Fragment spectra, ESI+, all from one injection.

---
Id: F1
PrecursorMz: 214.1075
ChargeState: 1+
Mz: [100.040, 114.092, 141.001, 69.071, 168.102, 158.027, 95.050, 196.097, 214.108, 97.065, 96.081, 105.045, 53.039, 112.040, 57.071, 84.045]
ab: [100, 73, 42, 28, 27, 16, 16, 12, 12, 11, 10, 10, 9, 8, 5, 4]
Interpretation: The ion is C10H16NO4+. tR 2.0 min.
Peaks: m/z 53.039 C4H5+; m/z 57.071 C4H9+; m/z 69.071 C5H9+; m/z 84.045 C4H6NO+; m/z 95.050 C6H7O+; m/z 96.081 C6H10N+; m/z 97.065 C6H9O+; m/z 100.040 C4H6NO2+; m/z 112.040 C5H6NO2+; m/z 114.092 C6H12NO+; m/z 168.102 C9H14NO2+ (loss of CH2O2); m/z 196.097 C10H14NO3+ (loss of H2O); m/z 214.108 precursor

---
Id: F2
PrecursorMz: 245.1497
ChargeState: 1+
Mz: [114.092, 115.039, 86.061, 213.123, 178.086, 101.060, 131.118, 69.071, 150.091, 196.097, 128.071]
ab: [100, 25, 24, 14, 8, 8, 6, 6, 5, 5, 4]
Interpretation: The ion is C11H21N2O4+. tR 2.1 min.
Peaks: m/z 69.071 C5H9+; m/z 86.061 C4H8NO+; m/z 101.060 C5H9O2+; m/z 114.092 C6H12NO+; m/z 115.039 C5H7O3+; m/z 128.071 C6H10NO2+; m/z 131.118 C6H15N2O+; m/z 150.091 C9H12NO+ (loss of C2H9NO3); m/z 178.086 C10H12NO2+ (loss of CH9NO2); m/z 196.097 C10H14NO3+ (loss of CH7NO); m/z 213.123 C10H17N2O3+ (loss of CH4O)

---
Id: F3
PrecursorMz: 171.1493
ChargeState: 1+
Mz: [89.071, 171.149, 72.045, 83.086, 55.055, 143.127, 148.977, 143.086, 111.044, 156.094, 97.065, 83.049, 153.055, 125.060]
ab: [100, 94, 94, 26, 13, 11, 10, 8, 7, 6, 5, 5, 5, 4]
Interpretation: Likely formula C9H18N2O ([M+H]+, ion C9H19N2O+). tR 1.9 min.
Possible structures for C9H18N2O [M+H]+ (probability): 3-Cyclohexyl-1,1-dimethylurea, CN(C)C(=O)NC1CCCCC1 0.43; something else 0.57
Peaks: m/z 55.055 C4H7+; m/z 72.045 C3H6NO+ (loss of C6H13N); m/z 83.049 C5H7O+ (loss of C4H12N2); m/z 83.086 C6H11+ (loss of C3H8N2O); m/z 89.071 C3H9N2O+ (loss of C6H10); m/z 97.065 C6H9O+ (loss of C3H10N2); m/z 171.149 precursor

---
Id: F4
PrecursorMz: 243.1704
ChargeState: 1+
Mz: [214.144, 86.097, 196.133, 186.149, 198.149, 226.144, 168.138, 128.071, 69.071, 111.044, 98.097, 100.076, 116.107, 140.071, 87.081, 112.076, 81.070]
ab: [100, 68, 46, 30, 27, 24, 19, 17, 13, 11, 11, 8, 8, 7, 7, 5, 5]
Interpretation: The ion is C12H23N2O3+. tR 2.3 min.
Peaks: m/z 69.071 C5H9+; m/z 81.070 C6H9+; m/z 86.097 C5H12N+; m/z 87.081 C5H11O+; m/z 98.097 C6H12N+; m/z 100.076 C5H10NO+; m/z 111.044 C6H7O2+; m/z 112.076 C6H10NO+; m/z 116.107 C6H14NO+; m/z 128.071 C6H10NO2+; m/z 140.071 C7H10NO2+; m/z 168.138 C10H18NO+ (loss of C2H5NO2); m/z 186.149 C10H20NO2+ (loss of C2H3NO); m/z 196.133 C11H18NO2+ (loss of CH5NO); m/z 198.149 C11H20NO2+ (loss of CH3NO); m/z 214.144 C11H20NO3+ (loss of CH3N); m/z 226.144 C12H20NO3+ (loss of NH3)

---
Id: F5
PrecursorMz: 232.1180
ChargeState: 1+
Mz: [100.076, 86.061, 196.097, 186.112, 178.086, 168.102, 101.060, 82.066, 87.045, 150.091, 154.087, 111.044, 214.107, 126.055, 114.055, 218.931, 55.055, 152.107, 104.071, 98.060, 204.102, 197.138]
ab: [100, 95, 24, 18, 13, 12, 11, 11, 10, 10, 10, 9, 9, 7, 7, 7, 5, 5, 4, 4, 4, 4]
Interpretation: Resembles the [M+H]+ spectrum of 3-hydroxybutyroyl 5-aminovaleric acid (CC(O)CC(=O)NCCCCC(=O)O, m/z 204.1230); the precursor differs by +CO. (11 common, 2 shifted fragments) Likely C10H17NO5, observed as [M+H]+. The formula is firmer than the structure. tR 1.9 min.
Peaks: m/z 55.055 C4H7+; m/z 82.066 C5H8N+; m/z 86.061 C4H8NO+; m/z 87.045 C4H7O2+; m/z 100.076 C5H10NO+; m/z 101.060 C5H9O2+; m/z 104.071 C4H10NO2+; m/z 111.044 C6H7O2+; m/z 114.055 C5H8NO2+; m/z 154.087 C8H12NO2+ (loss of C2H6O3); m/z 168.102 C9H14NO2+ (loss of CH2O2 + H2O); m/z 186.112 C9H16NO3+ (loss of CH2O2); m/z 196.097 C10H14NO3+ (loss of 2 H2O); m/z 214.107 C10H16NO4+ (loss of H2O)

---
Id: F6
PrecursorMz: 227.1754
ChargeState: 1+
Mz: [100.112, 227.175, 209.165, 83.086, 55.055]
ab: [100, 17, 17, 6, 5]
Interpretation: The ion is C12H23N2O2+. tR 2.3 min.
Peaks: m/z 55.055 C4H7+; m/z 83.086 C6H11+; m/z 100.112 C6H14N+; m/z 209.165 C12H21N2O+ (loss of H2O); m/z 227.175 precursor

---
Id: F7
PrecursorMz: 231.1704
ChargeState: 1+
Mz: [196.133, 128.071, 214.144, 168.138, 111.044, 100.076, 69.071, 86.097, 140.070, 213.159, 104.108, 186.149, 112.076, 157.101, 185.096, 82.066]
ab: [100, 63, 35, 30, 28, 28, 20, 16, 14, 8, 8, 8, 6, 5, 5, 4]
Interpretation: Likely formula C11H22N2O3 ([M+H]+, ion C11H23N2O3+). Class: Fatty Acyls. tR 1.9 min.
Peaks: m/z 69.071 C5H9+; m/z 82.066 C5H8N+; m/z 86.097 C5H12N+; m/z 100.076 C5H10NO+; m/z 104.108 C5H14NO+; m/z 111.044 C6H7O2+; m/z 112.076 C6H10NO+; m/z 128.071 C6H10NO2+; m/z 168.138 C10H18NO+ (loss of CH5NO2); m/z 186.149 C10H20NO2+ (loss of CH3NO); m/z 196.133 C11H18NO2+ (loss of H2O + NH3); m/z 214.144 C11H20NO3+ (loss of NH3)

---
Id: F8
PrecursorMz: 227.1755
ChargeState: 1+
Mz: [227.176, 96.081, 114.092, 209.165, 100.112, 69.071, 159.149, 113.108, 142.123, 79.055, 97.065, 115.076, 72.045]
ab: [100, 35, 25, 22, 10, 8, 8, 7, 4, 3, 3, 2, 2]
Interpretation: The ion is C12H23N2O2+. tR 1.9 min.
Peaks: m/z 69.071 C5H9+; m/z 72.045 C3H6NO+; m/z 79.055 C6H7+; m/z 96.081 C6H10N+; m/z 97.065 C6H9O+; m/z 100.112 C6H14N+; m/z 113.108 C6H13N2+; m/z 114.092 C6H12NO+; m/z 115.076 C6H11O2+; m/z 142.123 C8H16NO+ (loss of C4H7NO); m/z 159.149 C8H19N2O+ (loss of C4H4O); m/z 209.165 C12H21N2O+ (loss of H2O); m/z 227.176 precursor

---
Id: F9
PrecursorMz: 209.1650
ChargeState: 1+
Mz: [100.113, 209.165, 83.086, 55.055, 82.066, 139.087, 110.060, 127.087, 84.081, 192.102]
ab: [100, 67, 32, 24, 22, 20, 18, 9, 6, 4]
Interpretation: The ion is C12H21N2O+. tR 2.3 min.
Peaks: m/z 55.055 C4H7+; m/z 82.066 C5H8N+; m/z 83.086 C6H11+; m/z 84.081 C5H10N+; m/z 100.113 C6H14N+; m/z 110.060 C6H8NO+ (loss of C6H13N); m/z 127.087 C6H11N2O+ (loss of C6H10); m/z 139.087 C7H11N2O+ (loss of C5H10); m/z 209.165 precursor

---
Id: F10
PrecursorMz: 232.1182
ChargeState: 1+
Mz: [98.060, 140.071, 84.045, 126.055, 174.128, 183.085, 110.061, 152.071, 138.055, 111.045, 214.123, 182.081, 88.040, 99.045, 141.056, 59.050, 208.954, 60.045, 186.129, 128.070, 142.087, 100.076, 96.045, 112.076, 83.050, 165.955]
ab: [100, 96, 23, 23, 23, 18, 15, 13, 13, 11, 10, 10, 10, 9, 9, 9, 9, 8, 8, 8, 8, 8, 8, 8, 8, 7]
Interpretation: The ion is C10H18NO5+. tR 1.6 min.
Peaks: m/z 59.050 C3H7O+; m/z 60.045 C2H6NO+; m/z 83.050 C5H7O+; m/z 84.045 C4H6NO+; m/z 88.040 C3H6NO2+; m/z 96.045 C5H6NO+; m/z 98.060 C5H8NO+; m/z 99.045 C5H7O2+; m/z 100.076 C5H10NO+; m/z 110.061 C6H8NO+; m/z 111.045 C6H7O2+; m/z 112.076 C6H10NO+; m/z 126.055 C6H8NO2+; m/z 128.070 C6H10NO2+; m/z 138.055 C7H8NO2+ (loss of C3H10O3); m/z 140.071 C7H10NO2+ (loss of C3H8O3); m/z 141.056 C7H9O3+ (loss of C3H9NO2); m/z 142.087 C7H12NO2+ (loss of C3H6O3); m/z 152.071 C8H10NO2+ (loss of C2H8O3); m/z 182.081 C9H12NO3+ (loss of CH6O2)

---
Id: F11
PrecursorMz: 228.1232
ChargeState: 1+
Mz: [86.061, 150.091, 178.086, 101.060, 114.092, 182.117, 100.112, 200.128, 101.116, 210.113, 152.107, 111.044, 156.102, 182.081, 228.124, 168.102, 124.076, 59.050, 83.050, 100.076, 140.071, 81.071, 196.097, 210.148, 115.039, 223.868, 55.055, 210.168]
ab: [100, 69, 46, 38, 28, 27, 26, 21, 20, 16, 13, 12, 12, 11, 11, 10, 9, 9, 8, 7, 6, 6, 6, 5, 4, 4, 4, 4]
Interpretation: The ion is C11H18NO4+. tR 2.2 min.
Peaks: m/z 55.055 C4H7+; m/z 59.050 C3H7O+; m/z 81.071 C6H9+; m/z 83.050 C5H7O+; m/z 86.061 C4H8NO+; m/z 100.076 C5H10NO+; m/z 100.112 C6H14N+; m/z 101.060 C5H9O2+; m/z 111.044 C6H7O2+; m/z 114.092 C6H12NO+; m/z 115.039 C5H7O3+; m/z 124.076 C7H10NO+; m/z 140.071 C7H10NO2+ (loss of C4H8O2); m/z 150.091 C9H12NO+ (loss of C2H6O3); m/z 152.107 C9H14NO+ (loss of C2H4O3); m/z 156.102 C8H14NO2+ (loss of C3H4O2); m/z 168.102 C9H14NO2+ (loss of C2H4O2); m/z 178.086 C10H12NO2+ (loss of CH6O2); m/z 182.081 C9H12NO3+ (loss of C2H6O); m/z 196.097 C10H14NO3+ (loss of CH4O); m/z 200.128 C10H18NO3+ (loss of CO); m/z 210.113 C11H16NO3+ (loss of H2O); m/z 228.124 precursor

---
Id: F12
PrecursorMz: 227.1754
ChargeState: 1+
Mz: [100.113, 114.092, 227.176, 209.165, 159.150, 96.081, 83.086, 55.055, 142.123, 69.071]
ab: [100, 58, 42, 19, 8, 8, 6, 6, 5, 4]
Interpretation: The ion is C12H23N2O2+. tR 2.0 min.
Peaks: m/z 55.055 C4H7+; m/z 69.071 C5H9+; m/z 83.086 C6H11+; m/z 96.081 C6H10N+; m/z 100.113 C6H14N+; m/z 114.092 C6H12NO+; m/z 142.123 C8H16NO+ (loss of C4H7NO); m/z 159.150 C8H19N2O+ (loss of C4H4O); m/z 209.165 C12H21N2O+ (loss of H2O); m/z 227.176 precursor

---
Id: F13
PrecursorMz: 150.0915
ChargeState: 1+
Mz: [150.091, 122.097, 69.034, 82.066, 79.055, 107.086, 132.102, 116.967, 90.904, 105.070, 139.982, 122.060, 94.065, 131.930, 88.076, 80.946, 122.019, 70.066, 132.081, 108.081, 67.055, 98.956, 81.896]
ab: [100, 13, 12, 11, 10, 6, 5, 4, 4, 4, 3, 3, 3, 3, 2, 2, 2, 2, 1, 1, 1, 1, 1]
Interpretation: Tentative composition C9H12NO+. tR 1.9 min.
Peaks: m/z 67.055 C5H7+ (loss of C4H5NO); m/z 69.034 C4H5O+ (loss of C5H7N); m/z 70.066 C4H8N+ (loss of C5H4O); m/z 79.055 C6H7+ (loss of C3H5NO); m/z 82.066 C5H8N+ (loss of C4H4O); m/z 94.065 C6H8N+ (loss of C3H4O); m/z 105.070 C8H9+ (loss of CH3NO); m/z 107.086 C8H11+ (loss of HNCO); m/z 108.081 C7H10N+ (loss of C2H2O); m/z 122.060 C7H8NO+ (loss of C2H4); m/z 122.097 C8H12N+ (loss of CO); m/z 132.081 C9H10N+ (loss of H2O); m/z 150.091 precursor

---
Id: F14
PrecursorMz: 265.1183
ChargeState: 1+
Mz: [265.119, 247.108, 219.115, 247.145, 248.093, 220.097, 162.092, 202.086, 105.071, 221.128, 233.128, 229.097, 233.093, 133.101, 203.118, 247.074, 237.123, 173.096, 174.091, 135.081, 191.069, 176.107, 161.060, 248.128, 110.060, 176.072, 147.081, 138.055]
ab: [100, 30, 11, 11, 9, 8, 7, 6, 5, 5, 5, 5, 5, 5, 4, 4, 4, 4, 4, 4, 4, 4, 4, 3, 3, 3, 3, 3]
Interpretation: The ion is C13H17N2O4+. tR 1.5 min.
Peaks: m/z 105.071 C8H9+; m/z 110.060 C6H8NO+; m/z 133.101 C10H13+; m/z 135.081 C9H11O+; m/z 138.055 C7H8NO2+; m/z 147.081 C10H11O+; m/z 161.060 C10H9O2+; m/z 162.092 C10H12NO+; m/z 173.096 C12H13O+ (loss of CH4N2O3); m/z 174.091 C11H12NO+ (loss of C2H5NO3); m/z 176.072 C10H10NO2+ (loss of C3H7NO2); m/z 176.107 C11H14NO+ (loss of C2H3NO3); m/z 202.086 C12H12NO2+ (loss of CH5NO2); m/z 203.118 C12H15N2O+ (loss of CH2O3); m/z 219.115 C12H15N2O2+ (loss of CH2O2); m/z 220.097 C12H14NO3+ (loss of CH3NO); m/z 229.097 C13H13N2O2+ (loss of 2 H2O); m/z 233.093 C12H13N2O3+ (loss of CH4O); m/z 247.108 C13H15N2O3+ (loss of H2O); m/z 248.093 C13H14NO4+ (loss of NH3); m/z 265.119 precursor

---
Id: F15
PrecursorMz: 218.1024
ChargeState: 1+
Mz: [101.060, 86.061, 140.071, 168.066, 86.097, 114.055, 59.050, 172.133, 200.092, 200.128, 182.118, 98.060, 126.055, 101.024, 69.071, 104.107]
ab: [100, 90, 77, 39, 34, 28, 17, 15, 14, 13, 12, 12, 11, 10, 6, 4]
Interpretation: Likely formula C9H15NO5 ([M+H]+, ion C9H16NO5+). Class: Carboxylic acids and derivatives. tR 1.9 min.
Possible structures for C9H15NO5 [M+H]+ (probability): 4-[(4-methoxy-4-oxobutyl)amino]-4-oxobutanoic acid, COC(=O)CCCNC(=O)CCC(=O)O 0.14; something else 0.86
Peaks: m/z 59.050 C3H7O+; m/z 69.071 C5H9+; m/z 86.061 C4H8NO+; m/z 86.097 C5H12N+; m/z 98.060 C5H8NO+; m/z 101.024 C4H5O3+; m/z 101.060 C5H9O2+; m/z 104.107 C5H14NO+; m/z 114.055 C5H8NO2+; m/z 126.055 C6H8NO2+ (loss of C3H8O3); m/z 140.071 C7H10NO2+ (loss of C2H6O3); m/z 168.066 C8H10NO3+ (loss of CH6O2); m/z 200.092 C9H14NO4+ (loss of H2O)

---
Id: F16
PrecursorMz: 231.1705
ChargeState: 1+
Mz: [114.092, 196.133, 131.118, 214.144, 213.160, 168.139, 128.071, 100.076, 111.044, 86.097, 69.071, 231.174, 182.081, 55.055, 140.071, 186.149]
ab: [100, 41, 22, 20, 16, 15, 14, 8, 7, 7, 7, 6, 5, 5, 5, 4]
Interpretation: The ion is C11H23N2O3+. tR 1.6 min.
Peaks: m/z 55.055 C4H7+; m/z 69.071 C5H9+; m/z 86.097 C5H12N+; m/z 100.076 C5H10NO+; m/z 111.044 C6H7O2+; m/z 114.092 C6H12NO+; m/z 128.071 C6H10NO2+; m/z 131.118 C6H15N2O+; m/z 168.139 C10H18NO+ (loss of CH5NO2); m/z 186.149 C10H20NO2+ (loss of CH3NO); m/z 196.133 C11H18NO2+ (loss of H2O + NH3); m/z 213.160 C11H21N2O2+ (loss of H2O); m/z 214.144 C11H20NO3+ (loss of NH3); m/z 231.174 precursor

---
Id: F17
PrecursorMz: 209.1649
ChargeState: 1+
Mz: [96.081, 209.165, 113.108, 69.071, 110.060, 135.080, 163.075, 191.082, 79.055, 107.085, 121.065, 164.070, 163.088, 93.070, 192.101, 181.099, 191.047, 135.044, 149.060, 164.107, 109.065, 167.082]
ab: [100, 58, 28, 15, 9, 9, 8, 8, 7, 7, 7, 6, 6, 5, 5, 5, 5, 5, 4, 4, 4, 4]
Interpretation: The ion is C12H21N2O+. Possibly formed in the source. tR 1.9 min.
Peaks: m/z 69.071 C5H9+; m/z 79.055 C6H7+; m/z 93.070 C7H9+; m/z 96.081 C6H10N+; m/z 107.085 C8H11+; m/z 109.065 C7H9O+; m/z 110.060 C6H8NO+ (loss of C6H13N); m/z 113.108 C6H13N2+ (loss of C6H8O); m/z 121.065 C8H9O+ (loss of C4H12N2); m/z 135.080 C9H11O+ (loss of C3H10N2); m/z 209.165 precursor

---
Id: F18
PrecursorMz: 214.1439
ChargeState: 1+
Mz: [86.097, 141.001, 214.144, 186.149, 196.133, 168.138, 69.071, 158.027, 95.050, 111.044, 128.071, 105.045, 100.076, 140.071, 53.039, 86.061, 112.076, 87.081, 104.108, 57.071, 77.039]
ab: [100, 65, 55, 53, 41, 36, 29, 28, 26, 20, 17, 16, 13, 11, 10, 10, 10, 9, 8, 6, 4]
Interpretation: The ion is C11H20NO3+. tR 1.8 min.
Peaks: m/z 53.039 C4H5+; m/z 57.071 C4H9+; m/z 69.071 C5H9+; m/z 77.039 C6H5+; m/z 86.061 C4H8NO+; m/z 86.097 C5H12N+; m/z 87.081 C5H11O+; m/z 95.050 C6H7O+; m/z 100.076 C5H10NO+; m/z 104.108 C5H14NO+; m/z 111.044 C6H7O2+; m/z 112.076 C6H10NO+; m/z 128.071 C6H10NO2+ (loss of C5H10O); m/z 140.071 C7H10NO2+ (loss of C4H10O); m/z 168.138 C10H18NO+ (loss of CH2O2); m/z 186.149 C10H20NO2+ (loss of CO); m/z 196.133 C11H18NO2+ (loss of H2O); m/z 214.144 precursor

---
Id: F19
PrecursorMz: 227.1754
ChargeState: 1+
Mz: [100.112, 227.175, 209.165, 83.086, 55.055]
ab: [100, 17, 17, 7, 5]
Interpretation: The ion is C12H23N2O2+. tR 2.2 min.
Peaks: m/z 55.055 C4H7+; m/z 83.086 C6H11+; m/z 100.112 C6H14N+; m/z 209.165 C12H21N2O+ (loss of H2O); m/z 227.175 precursor

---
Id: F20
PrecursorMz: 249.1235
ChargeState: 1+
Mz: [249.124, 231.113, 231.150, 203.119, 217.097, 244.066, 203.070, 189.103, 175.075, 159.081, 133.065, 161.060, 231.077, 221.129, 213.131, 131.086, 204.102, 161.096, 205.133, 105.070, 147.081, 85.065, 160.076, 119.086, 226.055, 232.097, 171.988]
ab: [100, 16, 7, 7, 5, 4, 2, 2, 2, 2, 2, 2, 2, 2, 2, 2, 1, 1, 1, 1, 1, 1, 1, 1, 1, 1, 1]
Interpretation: The ion is C13H17N2O3+. tR 1.5 min.
Peaks: m/z 85.065 C5H9O+; m/z 105.070 C8H9+; m/z 119.086 C9H11+; m/z 131.086 C10H11+; m/z 133.065 C9H9O+; m/z 147.081 C10H11O+; m/z 159.081 C11H11O+ (loss of C2H6N2O2); m/z 160.076 C10H10NO+ (loss of C3H7NO2); m/z 161.060 C10H9O2+ (loss of C3H8N2O); m/z 161.096 C11H13O+ (loss of C2H4N2O2); m/z 189.103 C11H13N2O+ (loss of C2H4O2); m/z 203.070 C12H11O3+ (loss of CH6N2); m/z 203.119 C12H15N2O+ (loss of CH2O2); m/z 204.102 C12H14NO2+ (loss of CH3NO); m/z 217.097 C12H13N2O2+ (loss of CH4O); m/z 221.129 C12H17N2O2+ (loss of CO); m/z 231.113 C13H15N2O2+ (loss of H2O); m/z 232.097 C13H14NO3+ (loss of NH3); m/z 249.124 precursor

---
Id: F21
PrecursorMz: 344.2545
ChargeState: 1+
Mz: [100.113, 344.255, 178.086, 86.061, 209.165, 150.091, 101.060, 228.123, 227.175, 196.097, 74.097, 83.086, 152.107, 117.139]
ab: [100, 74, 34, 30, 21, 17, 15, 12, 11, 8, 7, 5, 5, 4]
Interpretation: Likely formula C17H33N3O4 ([M+H]+, ion C17H34N3O4+). tR 2.0 min.
Peaks: m/z 74.097 C4H12N+; m/z 83.086 C6H11+; m/z 86.061 C4H8NO+; m/z 100.113 C6H14N+; m/z 101.060 C5H9O2+; m/z 117.139 C6H17N2+; m/z 150.091 C9H12NO+; m/z 152.107 C9H14NO+; m/z 178.086 C10H12NO2+; m/z 209.165 C12H21N2O+; m/z 227.175 C12H23N2O2+; m/z 228.123 C11H18NO4+; m/z 344.255 precursor

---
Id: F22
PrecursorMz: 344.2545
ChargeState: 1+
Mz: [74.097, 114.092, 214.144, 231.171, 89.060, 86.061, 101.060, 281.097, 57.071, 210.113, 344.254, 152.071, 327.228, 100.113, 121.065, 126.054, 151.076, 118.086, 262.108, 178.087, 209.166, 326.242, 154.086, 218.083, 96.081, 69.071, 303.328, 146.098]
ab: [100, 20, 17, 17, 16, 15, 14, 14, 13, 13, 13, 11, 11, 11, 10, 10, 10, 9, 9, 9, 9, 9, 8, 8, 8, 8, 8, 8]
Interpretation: Likely formula C17H33N3O4 ([M+H]+, ion C17H34N3O4+). tR 2.1 min.
Peaks: m/z 57.071 C4H9+; m/z 69.071 C5H9+; m/z 74.097 C4H12N+; m/z 86.061 C4H8NO+; m/z 96.081 C6H10N+; m/z 100.113 C6H14N+; m/z 101.060 C5H9O2+; m/z 114.092 C6H12NO+; m/z 118.086 C5H12NO2+; m/z 121.065 C8H9O+; m/z 146.098 C10H12N+; m/z 151.076 C9H11O2+; m/z 152.071 C8H10NO2+; m/z 154.086 C8H12NO2+; m/z 178.087 C10H12NO2+; m/z 209.166 C12H21N2O+; m/z 214.144 C11H20NO3+; m/z 231.171 C11H23N2O3+; m/z 327.228 C17H31N2O4+ (loss of NH3); m/z 344.254 precursor

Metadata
Source given for the study: environmental samples
MS platform: Q Exactive HF
Preparation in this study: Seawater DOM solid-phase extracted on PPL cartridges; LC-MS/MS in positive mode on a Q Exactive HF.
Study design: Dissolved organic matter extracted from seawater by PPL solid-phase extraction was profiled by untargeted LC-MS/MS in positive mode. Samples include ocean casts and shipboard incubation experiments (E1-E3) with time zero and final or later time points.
Extract: PPL solid-phase extraction
Setting: incubation experiment E2
Method: LC-MS/MS positive mode, Q Exactive HF
Material: seawater dissolved organic matter
Title: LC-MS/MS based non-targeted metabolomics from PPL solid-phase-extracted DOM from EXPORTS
